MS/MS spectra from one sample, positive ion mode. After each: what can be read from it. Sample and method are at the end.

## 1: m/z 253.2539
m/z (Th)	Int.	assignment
81.0694	15	C6H9+ loss of C11H24O
95.0849	16	C7H11+ loss of C10H22O
109.1039	10
123.1165	22	C9H15+ loss of C8H18O
124.1196	8
137.1336	15	C10H17+ loss of C7H16O
141.1283	61	C9H17O+ loss of C8H16
169.1573	12	C11H21O+ loss of C6H12
235.2410	12	C17H31+ loss of H2O
253.2538	100	C17H33O+ (precursor)
Composition C17H33O+; not identified further. Confidence 1.00. tR 6.5 min.

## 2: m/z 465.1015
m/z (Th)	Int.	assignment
145.0468	12
257.0434	9	C14H9O5+
303.0150	13
303.0507	100	C15H11O7+ loss of C6H10O5
304.0530	51
341.9548	8
377.0034	9
404.8962	9
406.2954	8
413.4918	8
Composition C21H21O12+; not identified further. Class: Flavonoids. Confidence 0.93. tR 2.8 min.

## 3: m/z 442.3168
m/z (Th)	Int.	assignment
335.2405	17	C17H35O6+ loss of C7H9N
336.2460	17
353.2481	84	C24H33O2+ loss of H11NO4
354.2524	27
359.0620	16
371.2611	100	C24H35O3+ loss of H9NO3
372.2672	62
389.2664	41	C24H37O4+ loss of 2 H2O + NH3
407.2787	21	C24H39O5+ loss of H2O + NH3
442.3133	21	C24H44NO6+ (precursor)
Composition C24H44NO6+; not identified further. Class: Steroids and steroid derivatives. Confidence 0.95. tR 3.9 min.
Structure candidates for C24H40O6 [M+NH4]+, most likely first: CC(CCC(=O)O)C1CCC2C3C(O)CC4CCC(O)C(O)C4(C)C3CC(O)C12C: 0.10 | 1beta-Hydroxycholic acid, CC(CCC(=O)O)C1CCC2C3C(O)CC4CC(O)CC(O)C4(C)C3CC(O)C12C: 0.05 | CC(CCC(=O)O)C1CCC2C3C(O)CC4C(O)CC(O)CC4(C)C3CC(O)C12C: 0.04 | CC(CCC(=O)O)C1CCC2C3C(O)CC4(O)CC(O)CCC4(C)C3CC(O)C12C: 0.04 | 2b-Hydroxycholate, CC(CCC(=O)O)C1CCC2C3C(O)CC4CC(O)C(O)CC4(C)C3CC(O)C12C: 0.03 | something else: 0.74

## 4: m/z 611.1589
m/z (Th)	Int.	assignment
129.0540	11	C6H9O3+
238.0556	8
301.9113	8
303.0506	100	C15H11O7+
304.0563	23
369.1481	8	C25H21O3+
465.0985	14	C21H21O12+ loss of C6H10O4
508.5508	9
523.8185	12
609.3176	11
Composition C27H31O16+; not identified further. Class: Flavonoids. Confidence 0.96. tR 2.7 min.

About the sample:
Organism: Homo sapiens
MS platform: impact
Extract: ethanol-water (9:1)
Method: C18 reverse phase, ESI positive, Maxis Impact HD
Material: feces
Clinical group: healthy
Time: day 6
Study: Malawi Legume Study
Repository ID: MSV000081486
